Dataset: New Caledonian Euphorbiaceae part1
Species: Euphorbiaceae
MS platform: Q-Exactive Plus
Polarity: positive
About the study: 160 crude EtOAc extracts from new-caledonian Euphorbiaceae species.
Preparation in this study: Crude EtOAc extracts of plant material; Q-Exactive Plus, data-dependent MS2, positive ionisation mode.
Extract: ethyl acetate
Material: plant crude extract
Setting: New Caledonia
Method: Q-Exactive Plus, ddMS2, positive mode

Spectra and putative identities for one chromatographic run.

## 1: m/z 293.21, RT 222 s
275.2000|53% [C18H27O2+]
163.1114|100% [C11H15O+]
135.1167|40%
133.1010|38%
121.1012|52%
119.0856|42% [C9H11+]
107.0857|82% [C8H11+]
95.0857|49% [C7H11+]
95.0494|34% [C6H7O+]
93.0701|51% [C7H9+]
81.0702|79% [C6H9+]
79.0546|44% [C6H7+]
69.0704|39% [C5H9+]
67.0547|52% [C5H7+]
Result: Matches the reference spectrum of FA 18:3;O2: C18H30O4, ion [M+H-H2O]+. Belongs to fatty acid.

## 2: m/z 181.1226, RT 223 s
181.1222|100% [precursor]
163.1115|26% [C11H15O+]
153.1270|2% [C10H17O+]
145.1011|6%
139.0753|6% [C8H11O2+]
135.1168|34%
125.0593|3% [C7H9O2+]
123.0806|2% [C8H11O+]
121.1012|10%
107.0858|15% [C8H11+]
95.0859|9% [C7H11+]
93.0702|5% [C7H9+]
81.0703|3% [C6H9+]
59.0498|2% [C3H7O+]
Result: Neutral formula C11H16O2 ([M+H]+); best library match Dihydroactinidiolide, SMILES C1=C2C(C)(C)CCCC2(C)OC1=O. Belongs to Organoheterocyclic compounds / Benzofurans.

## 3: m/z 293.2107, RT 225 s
293.2114|31% [precursor]
125.0960|41% [C8H13O+]
107.0857|64% [C8H11+]
97.1014|48% [C7H13+]
97.0650|100% [C6H9O+]
95.0858|33% [C7H11+]
83.0859|33% [C6H11+]
83.0495|31% [C5H7O+]
81.0702|41% [C6H9+]
79.0547|36% [C6H7+]
69.0704|38% [C5H9+]
67.0548|35% [C5H7+]
55.0549|32% [C4H7+]
55.0185|65% [C3H3O+]
Result: C18H30O4, seen as [M+H-H2O]+: FA 18:3;O2. (fatty acid)

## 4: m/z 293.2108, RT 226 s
125.0962|36% [C8H13O+]
107.0858|69% [C8H11+]
97.1015|46% [C7H13+]
97.0652|100% [C6H9O+]
95.0859|30% [C7H11+]
93.0703|32% [C7H9+]
83.0860|37% [C6H11+]
83.0497|30% [C5H7O+]
81.0704|40% [C6H9+]
79.0548|36% [C6H7+]
69.0705|38% [C5H9+]
67.0549|36% [C5H7+]
55.0549|35% [C4H7+]
55.0186|64% [C3H3O+]
Result: C18H30O4, seen as [M+H-H2O]+: FA 18:3;O2. (fatty acid)

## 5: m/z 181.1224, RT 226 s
181.1221|100% [precursor]
163.1115|26% [C11H15O+]
145.1009|7%
139.0752|7% [C8H11O2+]
135.1167|31%
125.0598|3% [C7H9O2+]
123.0804|3% [C8H11O+]
121.1012|9%
107.0857|14% [C8H11+]
95.0858|10% [C7H11+]
93.0702|6% [C7H9+]
83.0860|3% [C6H11+]
81.0703|3% [C6H9+]
59.0499|2% [C3H7O+]
Result: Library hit: Dihydroactinidiolide; C11H16O2; [M+H]+; CC1(C)CCCC2(C)OC(=O)C=C12. (Organoheterocyclic compounds / Benzofurans)

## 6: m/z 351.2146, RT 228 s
351.2139|100% [precursor]
333.2032|12%
259.2046|15%
161.1323|11% [C12H17+]
147.1168|15%
135.1165|13%
133.1011|12%
121.1010|13%
119.0853|14% [C9H11+]
107.0858|14% [C8H11+]
105.0703|11% [C8H9+]
95.0857|15% [C7H11+]
93.0702|17% [C7H9+]
81.0702|16% [C6H9+]
Result: [M+H]+ of C20H30O5; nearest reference CC1C2=CC(=O)OC2(O)CC2C1C(O)CC1C(C)(CO)CCCC21C, or a close isomer. The spectrum does not separate it from C=C1CCC2C(C)(CO)C(O)CCC2(C)C1CC(O)C1=CCOC1=O. Compound class: Naphthofurans.

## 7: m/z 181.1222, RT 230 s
181.1220|100% [precursor]
163.1115|26% [C11H15O+]
153.1271|2% [C10H17O+]
145.1008|7%
139.0750|6% [C8H11O2+]
136.1198|2%
135.1166|33%
125.0594|3% [C7H9O2+]
123.0805|3% [C8H11O+]
121.1011|11%
107.0856|15% [C8H11+]
95.0858|9% [C7H11+]
93.0702|6% [C7H9+]
81.0703|3% [C6H9+]
Result: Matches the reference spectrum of Dihydroactinidiolide. Formula C11H16O2, ion [M+H]+, structure CC1(C)CCCC2(C)OC(=O)C=C12. Compound class: Organoheterocyclic compounds / Benzofurans.

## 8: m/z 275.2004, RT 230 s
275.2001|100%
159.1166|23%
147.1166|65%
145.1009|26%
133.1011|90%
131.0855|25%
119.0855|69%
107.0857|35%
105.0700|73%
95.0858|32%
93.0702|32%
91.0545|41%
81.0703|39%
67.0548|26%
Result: Not annotated.

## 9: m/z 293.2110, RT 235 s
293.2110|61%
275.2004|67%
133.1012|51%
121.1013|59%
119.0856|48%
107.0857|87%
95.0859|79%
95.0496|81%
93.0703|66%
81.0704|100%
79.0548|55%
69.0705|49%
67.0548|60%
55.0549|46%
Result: Unknown.

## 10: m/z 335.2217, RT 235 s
335.2177|47%
275.2008|61%
147.1167|47%
145.1013|40%
133.1013|100%
119.0857|79% [C9H11+]
109.1014|44% [C8H13+]
107.0860|48% [C8H11+]
105.0702|80% [C8H9+]
95.0860|61% [C7H11+]
93.0703|65% [C7H9+]
91.0546|59% [C7H7+]
81.0704|90% [C6H9+]
67.0548|43% [C5H7+]
Result: Formula C20H30O4, ion [M+H]+. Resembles 7-hydroxy-1,4a-dimethyl-9-oxo-7-propan-2-yl-2,3,4,4b,5,6,10,10a-octahydrophenanthrene-1-carboxylic acid (CC(C)C1(O)C=C2C(=O)CC3C(C)(C(=O)O)CCCC3(C)C2CC1) but not peak for peak; possibly an isomer. Belongs to Lipids and lipid-like molecules > Prenol lipids.

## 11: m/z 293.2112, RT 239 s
275.2004|52% [C18H27O2+]
133.1011|52%
121.1011|42%
119.0855|49% [C9H11+]
109.0650|39% [C7H9O+]
107.0857|60% [C8H11+]
105.0701|57% [C8H9+]
95.0858|73% [C7H11+]
95.0494|52% [C6H7O+]
93.0701|63% [C7H9+]
81.0703|100% [C6H9+]
79.0546|48% [C6H7+]
69.0704|48% [C5H9+]
67.0548|53% [C5H7+]
Result: C18H30O4, seen as [M+H-H2O]+: FA 18:3;O2. Class: fatty acid.

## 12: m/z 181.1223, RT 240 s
181.1222|100% [precursor]
163.1116|29% [C11H15O+]
145.1011|9%
139.0753|7% [C8H11O2+]
135.1168|34%
125.0597|4% [C7H9O2+]
123.0806|3% [C8H11O+]
121.1013|15%
111.0441|3% [C6H7O2+]
107.0858|16% [C8H11+]
95.0859|11% [C7H11+]
93.0702|7% [C7H9+]
81.0704|4% [C6H9+]
79.0547|3% [C6H7+]
Result: Neutral formula C11H16O2 ([M+H]+); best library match Dihydroactinidiolide, SMILES CC1(C)CCCC2(C)OC(=O)C=C12. Belongs to Benzofurans.

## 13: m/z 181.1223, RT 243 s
181.1221|100% [precursor]
163.1116|39% [C11H15O+]
145.1011|9%
139.0752|6% [C8H11O2+]
135.1167|34%
125.0597|10% [C7H9O2+]
123.1168|5%
121.1012|13%
116.9721|4%
107.0857|16% [C8H11+]
95.0858|10% [C7H11+]
93.0702|7% [C7H9+]
83.0496|3%
81.0703|5% [C6H9+]
Result: [M+H]+ of Dihydroactinidiolide (C11H16O2); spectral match. CC1(C)CCCC2(C)OC(=O)C=C12. (Organoheterocyclic compounds > Benzofurans)

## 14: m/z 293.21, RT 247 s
275.2002|47% [C18H27O2+]
133.1010|38%
121.1011|37%
119.0856|66% [C9H11+]
107.0857|52% [C8H11+]
105.0701|43% [C8H9+]
95.0858|51% [C7H11+]
95.0494|38% [C6H7O+]
93.0702|49% [C7H9+]
91.0545|39% [C7H7+]
81.0703|100% [C6H9+]
79.0547|53% [C6H7+]
67.0548|57% [C5H7+]
55.0549|41% [C4H7+]
Result: C18H30O4, seen as [M+H-H2O]+: FA 18:3;O2. Compound class: fatty acid.

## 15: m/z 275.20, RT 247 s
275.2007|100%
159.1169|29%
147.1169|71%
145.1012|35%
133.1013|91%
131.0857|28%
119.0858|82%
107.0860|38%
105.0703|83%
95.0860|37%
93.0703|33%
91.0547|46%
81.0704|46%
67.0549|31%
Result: Not annotated.

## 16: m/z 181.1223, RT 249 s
181.1221|100% [precursor]
163.1115|30% [C11H15O+]
157.0105|3%
145.1009|8%
139.0752|6% [C8H11O2+]
135.1167|31%
125.0598|6% [C7H9O2+]
123.0804|4% [C8H11O+]
121.1012|14%
116.9719|6%
107.0857|15% [C8H11+]
95.0859|10% [C7H11+]
93.0702|7% [C7H9+]
81.0703|5% [C6H9+]
Result: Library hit: Dihydroactinidiolide; C11H16O2; [M+H]+; CC1(C)CCCC2(C)OC(=O)C=C12. Compound class: Benzofurans.

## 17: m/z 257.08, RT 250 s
257.0805|88% [precursor]
239.1794|5%
173.0594|4% [C11H9O2+]
171.1167|5%
159.1166|7%
157.1009|4%
154.0215|5%
153.0181|100% [C7H5O4+]
151.0389|5% [C8H7O3+]
145.1010|15%
131.0856|7%
131.0491|72% [C9H7O+]
103.0546|4% [C8H7+]
95.0857|4%
Result: Tentative: Pinocembrin (C15H12O4, [M+H]+), O=C1CC(c2ccccc2)Oc2cc(O)cc(O)c21, or a close isomer. Belongs to Phenylpropanoids and polyketides / Flavonoids.

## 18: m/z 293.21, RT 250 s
275.2003|65% [C18H27O2+]
133.1010|45%
121.1010|40%
119.0856|51% [C9H11+]
109.0650|38% [C7H9O+]
107.0857|61% [C8H11+]
105.0700|40% [C8H9+]
95.0859|62% [C7H11+]
93.0702|50% [C7H9+]
83.0859|38% [C6H11+]
81.0703|100% [C6H9+]
79.0547|38% [C6H7+]
69.0704|38% [C5H9+]
67.0548|49% [C5H7+]
Result: Lipid FA 18:2;O3 (C18H32O5, [M+H-2H2O]+), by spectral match. Compound class: fatty acid.

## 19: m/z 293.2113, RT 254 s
275.2005|70% [C18H27O2+]
147.1167|46%
133.1010|58%
121.1014|50%
119.0856|61% [C9H11+]
109.0651|45% [C7H9O+]
107.0857|80% [C8H11+]
105.0701|62% [C8H9+]
95.0859|86% [C7H11+]
93.0702|67% [C7H9+]
81.0703|100% [C6H9+]
79.0546|44% [C6H7+]
69.0705|47% [C5H9+]
67.0548|67% [C5H7+]
Result: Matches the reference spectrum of FA 18:3;O2: C18H30O4, ion [M+H-H2O]+. Class: fatty acid.

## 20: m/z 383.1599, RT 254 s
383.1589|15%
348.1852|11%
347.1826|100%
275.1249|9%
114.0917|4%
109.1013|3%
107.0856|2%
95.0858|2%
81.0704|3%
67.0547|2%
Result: No annotation.

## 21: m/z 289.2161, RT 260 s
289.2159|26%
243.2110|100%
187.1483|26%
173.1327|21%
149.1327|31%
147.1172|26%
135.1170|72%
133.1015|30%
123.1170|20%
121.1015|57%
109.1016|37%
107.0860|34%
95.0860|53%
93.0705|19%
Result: No annotation.

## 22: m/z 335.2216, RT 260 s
335.2192|100% [precursor]
275.2009|58%
147.1170|40%
145.1011|23%
133.1014|100%
119.0859|65% [C9H11+]
107.0860|29% [C8H11+]
105.0703|70% [C8H9+]
95.0861|31% [C7H11+]
93.0704|25% [C7H9+]
91.0548|36% [C7H7+]
81.0704|38% [C6H9+]
79.0548|24% [C6H7+]
67.0550|24% [C5H7+]
Result: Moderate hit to 7-hydroxy-1,4a-dimethyl-9-oxo-7-propan-2-yl-2,3,4,4b,5,6,10,10a-octahydrophenanthrene-1-carboxylic acid, CC(C)C1(O)C=C2C(=O)CC3C(C)(C(=O)O)CCCC3(C)C2CC1; C20H30O4 as [M+H]+. The formula is firmer than the structure. Compound class: Lipids and lipid-like molecules / Prenol lipids.

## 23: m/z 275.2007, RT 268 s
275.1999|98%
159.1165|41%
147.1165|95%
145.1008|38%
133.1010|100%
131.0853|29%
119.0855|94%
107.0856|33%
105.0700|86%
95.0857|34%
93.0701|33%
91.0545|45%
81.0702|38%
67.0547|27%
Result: Unassigned.

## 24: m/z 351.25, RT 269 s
259.2057|77% [C18H27O+]
161.1324|55% [C12H17+]
147.1168|79%
135.1167|59%
133.1012|79%
121.1013|66%
119.0857|80% [C9H11+]
107.0858|63% [C8H11+]
105.0702|65% [C8H9+]
95.0859|84% [C7H11+]
93.0703|84% [C7H9+]
81.0704|100% [C6H9+]
79.0547|48% [C6H7+]
67.0548|67% [C5H7+]
Result: C19H36O4, [M+Na]+: 1,2-dihydroxyheptadec-16-en-4-yl acetate or an isomer (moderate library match). CC(=O)OC(CCCCCCCCCCCC=C)CC(O)CO Branching and double-bond position are not determined by this spectrum. (Lipids and lipid-like molecules / Fatty Acyls)

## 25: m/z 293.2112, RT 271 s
187.1482|44%
163.1115|41% [C11H15O+]
151.1117|100% [C10H15O+]
145.1011|47%
133.1012|49%
121.1013|38%
119.0856|65% [C9H11+]
107.0858|57% [C8H11+]
95.0859|60% [C7H11+]
95.0496|45% [C6H7O+]
93.0703|52% [C7H9+]
81.0704|65% [C6H9+]
71.0861|46%
67.0549|42% [C5H7+]
Result: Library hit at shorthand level: FA 18:3;O2 | C18H30O4 | [M+H-H2O]+. Compound class: fatty acid.

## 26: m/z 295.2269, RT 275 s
135.1166|42%
133.1009|37%
121.1012|69%
109.1014|67% [C8H13+]
107.0856|72% [C8H11+]
97.1014|46% [C7H13+]
95.0858|91% [C7H11+]
93.0702|82% [C7H9+]
83.0859|61% [C6H11+]
81.0703|97% [C6H9+]
79.0547|39% [C6H7+]
69.0704|76% [C5H9+]
67.0548|100% [C5H7+]
55.0548|45% [C4H7+]
Result: [M+H]+ of FA 18:3;O, C18H30O3; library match, given at the level the spectrum supports. Class: fatty acid.

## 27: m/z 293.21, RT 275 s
275.2003|34% [C18H27O2+]
163.1115|39% [C11H15O+]
151.1116|75% [C10H15O+]
149.0958|33% [C10H13O+]
121.1013|34%
119.0855|35% [C9H11+]
107.0858|55% [C8H11+]
95.0858|49% [C7H11+]
95.0494|100% [C6H7O+]
93.0702|39% [C7H9+]
81.0703|60% [C6H9+]
79.0547|34% [C6H7+]
67.0548|38% [C5H7+]
55.0549|34% [C4H7+]
Result: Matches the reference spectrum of FA 18:3;O2: C18H30O4, ion [M+H-H2O]+. Compound class: fatty acid.

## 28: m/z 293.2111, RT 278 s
275.2002|44% [C18H27O2+]
159.1169|35%
149.0959|29% [C10H13O+]
147.1167|32%
133.1011|34%
119.0857|55% [C9H11+]
109.1014|100% [C8H13+]
109.0650|46% [C7H9O+]
107.0858|50% [C8H11+]
105.0701|35% [C8H9+]
95.0859|57% [C7H11+]
93.0702|37% [C7H9+]
81.0704|75% [C6H9+]
67.0548|41% [C5H7+]
Result: FA 18:3;O2, C18H30O4, [M+H-H2O]+ (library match). Compound class: fatty acid.

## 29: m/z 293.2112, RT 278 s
147.1167|28%
133.1012|40%
121.1012|42%
119.0856|50% [C9H11+]
109.1014|100% [C8H13+]
109.0650|38% [C7H9O+]
107.0857|48% [C8H11+]
105.0701|34% [C8H9+]
95.0859|64% [C7H11+]
93.0702|49% [C7H9+]
81.0703|90% [C6H9+]
79.0547|30% [C6H7+]
69.0705|33% [C5H9+]
67.0548|47% [C5H7+]
Result: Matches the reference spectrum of FA 18:3;O2: C18H30O4, ion [M+H-H2O]+. Class: fatty acid.

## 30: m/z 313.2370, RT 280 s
147.1164|38%
135.1166|64%
133.1010|46%
121.1014|67%
119.0857|42%
109.1013|59% [C8H13+]
107.0857|49% [C8H11+]
95.0857|100% [C7H11+]
93.0700|54% [C7H9+]
83.0858|52% [C6H11+]
81.0703|94% [C6H9+]
69.0704|68% [C5H9+]
67.0548|59% [C5H7+]
55.0548|43% [C4H7+]
Result: C18H32O4, [M+H]+: FA 18:2;O2 or an isomer (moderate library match). Compound class: fatty acid.

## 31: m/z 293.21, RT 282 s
275.1999|65% [C18H27O2+]
149.0959|47% [C10H13O+]
133.1011|55%
119.0857|65% [C9H11+]
109.1014|47% [C8H13+]
107.0858|86% [C8H11+]
105.0701|58% [C8H9+]
95.0858|80% [C7H11+]
95.0494|52% [C6H7O+]
93.0702|63% [C7H9+]
81.0703|100% [C6H9+]
69.0704|52% [C5H9+]
67.0548|67% [C5H7+]
55.0549|46% [C4H7+]
Result: C18H30O4, seen as [M+H-H2O]+: FA 18:3;O2. Only the carbons, unsaturation and extra oxygens of the chain are known. (fatty acid)

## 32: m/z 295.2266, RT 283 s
139.1118|22%
135.1169|62%
121.1014|68%
109.1015|76% [C8H13+]
107.0859|28% [C8H11+]
97.1015|33% [C7H13+]
95.0860|90% [C7H11+]
93.0702|38% [C7H9+]
83.0860|37% [C6H11+]
81.0704|100% [C6H9+]
79.0547|27% [C6H7+]
69.0705|37% [C5H9+]
67.0549|81% [C5H7+]
63.9144|23%
Result: Tentative: FA 18:3;O (C18H30O3, [M+H]+). Belongs to fatty acid.

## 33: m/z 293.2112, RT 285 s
275.2008|46% [C18H27O2+]
133.1012|44%
121.1012|41%
119.0857|62% [C9H11+]
109.1014|37% [C8H13+]
107.0858|69% [C8H11+]
105.0703|44% [C8H9+]
95.0859|64% [C7H11+]
95.0496|38% [C6H7O+]
93.0703|60% [C7H9+]
81.0704|100% [C6H9+]
79.0548|42% [C6H7+]
69.0705|50% [C5H9+]
67.0549|52% [C5H7+]
Result: Lipid FA 18:3;O2 (C18H30O4, [M+H-H2O]+), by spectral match. Class: fatty acid.
